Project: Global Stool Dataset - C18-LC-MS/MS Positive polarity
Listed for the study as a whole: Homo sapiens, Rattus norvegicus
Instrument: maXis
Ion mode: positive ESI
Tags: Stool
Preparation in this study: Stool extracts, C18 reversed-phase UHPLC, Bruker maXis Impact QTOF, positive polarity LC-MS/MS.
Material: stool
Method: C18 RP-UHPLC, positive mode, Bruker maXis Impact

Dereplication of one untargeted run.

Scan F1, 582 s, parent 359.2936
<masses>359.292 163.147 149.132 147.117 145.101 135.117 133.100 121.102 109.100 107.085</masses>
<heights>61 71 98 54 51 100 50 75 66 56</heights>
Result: Level 2: Lithocholic acid | C24H40O3 | [M+H-H2O]+ | CC(CCC(=O)O)C1CCC2C3CCC4CC(O)CCC4(C)C3CCC12C. (Lipids and lipid-like molecules > Steroids and steroid derivatives).
Assigned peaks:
107.085 C8H11+
109.100 C8H13+
121.102 C9H13+
133.100 C10H13+
135.117 C10H15+
145.101 C11H13+
147.117 C11H15+
149.132 C11H17+
163.147 C12H19+
359.292 precursor

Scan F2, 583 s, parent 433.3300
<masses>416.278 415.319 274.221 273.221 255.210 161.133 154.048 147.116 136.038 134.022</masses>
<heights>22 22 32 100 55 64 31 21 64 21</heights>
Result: Composition C27H45O4+; not identified further. Estimated probability 0.91.
Assigned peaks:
147.116 C11H15+
161.133 C12H17+
255.210 C19H27+
273.221 C19H29O+
415.319 C27H43O3+
Chance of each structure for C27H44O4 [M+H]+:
0.05 CC1COC2(OC3CC4C5CCC6CC(O)CCC6(C)C5CCC4(C)C3C2C)C(O)C1
0.04 CC1COC(C2(O)OC3CC4C5CCC6CC(O)CCC6(C)C5CCC4(C)C3C2C)C1
0.03 Barbourgenin, CC1C2C(CC3C4CCC5CC(O)CCC5(C)C4CCC32C)OC12CCC(CO)CO2
0.88 other

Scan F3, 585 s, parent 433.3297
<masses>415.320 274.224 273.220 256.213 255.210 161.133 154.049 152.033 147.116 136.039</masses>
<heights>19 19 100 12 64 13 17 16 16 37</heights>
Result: Composition C27H45O4+; not identified further. Estimated probability 0.91.
Assigned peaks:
147.116 C11H15+
161.133 C12H17+
255.210 C19H27+
273.220 C19H29O+
415.320 C27H43O3+
Chance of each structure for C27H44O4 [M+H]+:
0.20 CC1COC(C2(O)OC3CC4C5CCC6CC(O)CCC6(C)C5CCC4(C)C3C2C)C1
0.08 Barbourgenin, CC1C2C(CC3C4CCC5CC(O)CCC5(C)C4CCC32C)OC12CCC(CO)CO2
0.07 CC1COC2(OC3CC4C5CCC6CC(O)CCC6(C)C5CCC4(C)C3C2C)C(O)C1
0.04 CC1COC2(OC3CC4C5CCC6CC(O)CCC6(C)C5CCC4(C)C3C2C)C1CO
0.61 other

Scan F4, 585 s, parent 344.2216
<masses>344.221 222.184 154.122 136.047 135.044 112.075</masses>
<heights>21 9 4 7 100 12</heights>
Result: Neutral formula C21H29NO3 ([M+H]+); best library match Piperolein B, SMILES O=C(CCCCCCC=Cc1ccc2c(c1)OCO2)N1CCCCC1. Class: Benzodioxoles.
Assigned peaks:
112.075 C6H10NO+
135.044 C8H7O2+
154.122 C9H16NO+
222.184 C14H24NO+
344.221 precursor

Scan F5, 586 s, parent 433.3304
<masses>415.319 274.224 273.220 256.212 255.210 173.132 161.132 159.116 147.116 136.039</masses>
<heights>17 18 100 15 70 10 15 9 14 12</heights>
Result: Likely formula C27H44O4 ([M+H]+, ion C27H45O4+). Estimated probability 0.96.
Assigned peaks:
147.116 C11H15+
159.116 C12H15+
161.132 C12H17+
173.132 C13H17+
255.210 C19H27+
273.220 C19H29O+
415.319 C27H43O3+

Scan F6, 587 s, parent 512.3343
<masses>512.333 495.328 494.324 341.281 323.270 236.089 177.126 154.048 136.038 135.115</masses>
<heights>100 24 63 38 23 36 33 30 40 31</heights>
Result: Likely formula C31H45NO5 ([M+H]+, ion C31H46NO5+). Likely class: Steroids and steroid derivatives. Estimated probability 0.96.
Assigned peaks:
135.115 C10H15+
136.038 C7H6NO2+
154.048 C7H8NO3+
177.126 C12H17O+
236.089 C12H14NO4+
323.270 C24H35+
341.281 C24H37O+
494.324 C31H44NO4+
512.333 precursor
Chance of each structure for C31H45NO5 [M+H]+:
0.20 CC(CCC(=O)Nc1ccc(O)c(C(=O)O)c1)C1CCC2C3CCC4CC(O)CCC4(C)C3CCC12C (in silico)
0.05 CC(CCC(=O)Nc1ccc(O)c(C(=O)O)c1)C1CCC2C3C(O)CC4CCCCC4(C)C3CCC12C
0.75 other

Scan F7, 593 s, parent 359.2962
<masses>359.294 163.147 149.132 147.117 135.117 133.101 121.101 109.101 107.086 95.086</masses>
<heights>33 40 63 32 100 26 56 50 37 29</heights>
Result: Composition C24H39O2+; not identified further. Likely class: Steroids and steroid derivatives. Estimated probability 1.00.
Assigned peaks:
95.086 C7H11+
107.086 C8H11+
109.101 C8H13+
121.101 C9H13+
133.101 C10H13+
135.117 C10H15+
147.117 C11H15+
149.132 C11H17+
163.147 C12H19+
359.294 precursor

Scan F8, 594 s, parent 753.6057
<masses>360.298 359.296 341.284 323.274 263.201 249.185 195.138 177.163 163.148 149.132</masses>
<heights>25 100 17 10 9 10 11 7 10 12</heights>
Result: Composition C48H81O6+; not identified further. Likely class: Steroids and steroid derivatives. Estimated probability 1.00.
Assigned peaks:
149.132 C11H17+
163.148 C12H19+
177.163 C13H21+
195.138 C12H19O2+
249.185 C16H25O2+
263.201 C17H27O2+
323.274 C24H35+
341.284 C24H37O+
359.296 C24H39O2+

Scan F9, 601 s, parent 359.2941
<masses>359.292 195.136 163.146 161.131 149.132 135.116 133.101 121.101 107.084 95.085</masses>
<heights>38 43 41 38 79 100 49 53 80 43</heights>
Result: Putatively Lithocholic acid (C24H40O3, [M+H-H2O]+): CC(CCC(=O)O)C1CCC2C3CCC4CC(O)CCC4(C)C3CCC12C. Class: Lipids and lipid-like molecules > Steroids and steroid derivatives.
Assigned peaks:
95.085 C7H11+
107.084 C8H11+
121.101 C9H13+
133.101 C10H13+
135.116 C10H15+
149.132 C11H17+
161.131 C12H17+
163.146 C12H19+
195.136 C12H19O2+
359.292 precursor

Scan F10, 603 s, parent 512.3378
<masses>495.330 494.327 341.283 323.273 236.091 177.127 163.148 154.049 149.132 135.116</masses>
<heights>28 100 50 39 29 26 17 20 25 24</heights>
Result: Composition C31H46NO5+; not identified further. Likely class: Steroids and steroid derivatives. Estimated probability 0.98.
Assigned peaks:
135.116 C10H15+
149.132 C11H17+
154.049 C7H8NO3+
163.148 C12H19+
177.127 C12H17O+
236.091 C12H14NO4+
323.273 C24H35+
341.283 C24H37O+
494.327 C31H44NO4+

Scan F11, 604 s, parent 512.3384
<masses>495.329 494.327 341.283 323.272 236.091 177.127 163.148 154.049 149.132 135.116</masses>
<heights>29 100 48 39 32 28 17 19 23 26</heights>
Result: Composition C31H46NO5+; not identified further. Likely class: Steroids and steroid derivatives. Estimated probability 0.98.
Assigned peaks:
135.116 C10H15+
149.132 C11H17+
154.049 C7H8NO3+
163.148 C12H19+
177.127 C12H17O+
236.091 C12H14NO4+
323.272 C24H35+
341.283 C24H37O+
494.327 C31H44NO4+

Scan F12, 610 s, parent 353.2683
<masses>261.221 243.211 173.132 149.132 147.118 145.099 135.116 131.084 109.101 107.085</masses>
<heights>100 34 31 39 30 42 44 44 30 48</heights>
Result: Likely formula C21H36O4 ([M+H]+, ion C21H37O4+). Estimated probability 0.92.
Assigned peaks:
107.085 C8H11+
109.101 C8H13+
131.084 C10H11+
135.116 C10H15+
145.099 C11H13+
147.118 C11H15+
149.132 C11H17+
173.132 C13H17+
243.211 C18H27+
261.221 C18H29O+

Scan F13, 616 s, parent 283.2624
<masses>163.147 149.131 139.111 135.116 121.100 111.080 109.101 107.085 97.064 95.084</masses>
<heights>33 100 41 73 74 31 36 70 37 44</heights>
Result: Composition C18H35O2+; not identified further. Likely class: Fatty Acyls. Estimated probability 1.00.
Assigned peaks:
95.084 C7H11+
97.064 C6H9O+
107.085 C8H11+
109.101 C8H13+
111.080 C7H11O+
121.100 C9H13+
135.116 C10H15+
139.111 C9H15O+
149.131 C11H17+

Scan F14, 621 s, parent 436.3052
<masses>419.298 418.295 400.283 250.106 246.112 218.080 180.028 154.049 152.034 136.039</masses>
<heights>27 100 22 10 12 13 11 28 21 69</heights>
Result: Composition C25H42NO5+; not identified further. Likely class: Benzene and substituted derivatives. Estimated probability 1.00.
Assigned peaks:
136.039 C7H6NO2+
152.034 C7H6NO3+
154.049 C7H8NO3+
180.028 C8H6NO4+
218.080 C12H12NO3+
250.106 C13H16NO4+
400.283 C25H38NO3+
418.295 C25H40NO4+

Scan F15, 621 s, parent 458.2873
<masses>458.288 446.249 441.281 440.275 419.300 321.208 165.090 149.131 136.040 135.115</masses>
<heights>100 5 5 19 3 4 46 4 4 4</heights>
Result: Likely formula C25H41NO5 ([M+Na]+, ion C25H41NNaO5+). Likely class: Benzene and substituted derivatives. Another ion of the same compound would help confirm this. Estimated probability 0.93.
Assigned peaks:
136.040 C7H6NO2+
149.131 C11H17+
165.090 C10H13O2+
440.275 C25H39NNaO4+
458.288 precursor

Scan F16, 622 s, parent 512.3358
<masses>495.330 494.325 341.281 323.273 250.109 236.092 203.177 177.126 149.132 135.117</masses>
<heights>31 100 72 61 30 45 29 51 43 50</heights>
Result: Likely formula C31H45NO5 ([M+H]+, ion C31H46NO5+). Likely class: Steroids and steroid derivatives. Estimated probability 0.94.
Assigned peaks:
135.117 C10H15+
149.132 C11H17+
177.126 C12H17O+
203.177 C15H23+
236.092 C12H14NO4+
323.273 C24H35+
341.281 C24H37O+
494.325 C31H44NO4+
Chance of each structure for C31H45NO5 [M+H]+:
0.20 CC(CCC(=O)Nc1ccc(O)c(C(=O)O)c1)C1CCC2C3CCC4CC(O)CCC4(C)C3CCC12C (in silico)
0.05 CC(CCC(=O)Nc1ccc(O)c(C(=O)O)c1)C1CCC2C3C(O)CC4CCCCC4(C)C3CCC12C
0.75 other

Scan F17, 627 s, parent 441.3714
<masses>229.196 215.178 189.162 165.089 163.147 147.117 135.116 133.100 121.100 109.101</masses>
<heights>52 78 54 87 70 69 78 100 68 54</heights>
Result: Formula C30H48O2, ion [M+H]+. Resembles Soyaspongenol C (CC1(C)C=CC2(C)CCC3(C)C(=CCC4C5(C)CCC(O)C(C)(CO)C5CCC43C)C2C1) but not peak for peak; possibly an isomer. (Prenol lipids).
Assigned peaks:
109.101 C8H13+
121.100 C9H13+
133.100 C10H13+
135.116 C10H15+
147.117 C11H15+
163.147 C12H19+
189.162 C14H21+
215.178 C16H23+
229.196 C17H25+

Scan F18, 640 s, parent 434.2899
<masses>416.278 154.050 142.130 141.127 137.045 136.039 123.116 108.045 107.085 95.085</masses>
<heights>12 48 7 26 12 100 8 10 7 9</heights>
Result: Composition C25H40NO5+; not identified further. Likely class: Benzene and substituted derivatives. Estimated probability 1.00.
Assigned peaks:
95.085 C7H11+
107.085 C8H11+
108.045 C6H6NO+
123.116 C9H15+
136.039 C7H6NO2+
141.127 C9H17O+
154.050 C7H8NO3+
416.278 C25H38NO4+

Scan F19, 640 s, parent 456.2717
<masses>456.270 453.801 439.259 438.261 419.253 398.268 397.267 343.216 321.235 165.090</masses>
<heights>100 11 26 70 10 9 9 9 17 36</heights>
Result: Composition C25H39NNaO5+; not identified further. Another ion of the same compound would help confirm this. Estimated probability 0.93.
Assigned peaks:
165.090 C10H13O2+
321.235 C18H34NaO3+
397.267 C24H38NaO3+
438.261 C25H37NNaO4+
456.270 precursor

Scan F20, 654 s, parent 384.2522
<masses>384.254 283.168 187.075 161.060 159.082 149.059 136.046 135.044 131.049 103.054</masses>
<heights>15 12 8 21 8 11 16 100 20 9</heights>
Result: Tentative: guineensine (C24H33NO3, [M+H]+), CC(C)CNC(=O)C=CC=CCCCCCCC=Cc1ccc2c(c1)OCO2, or a close isomer. Branching and double-bond position are not determined by this spectrum. Compound class: Benzodioxoles.
Assigned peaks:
103.054 C8H7+
131.049 C9H7O+
135.044 C8H7O2+
149.059 C9H9O2+
161.060 C10H9O2+
187.075 C12H11O2+
283.168 C19H23O2+
384.254 precursor

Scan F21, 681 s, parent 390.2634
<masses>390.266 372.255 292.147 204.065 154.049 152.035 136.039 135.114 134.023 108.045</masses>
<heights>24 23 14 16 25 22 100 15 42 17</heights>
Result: Best ion formula, uncertain: C23H36NO4+. Estimated probability 0.87.
Assigned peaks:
108.045 C6H6NO+
134.023 C7H4NO2+
136.039 C7H6NO2+
152.035 C7H6NO3+
154.049 C7H8NO3+
204.065 C11H10NO3+
372.255 C23H34NO3+
390.266 precursor
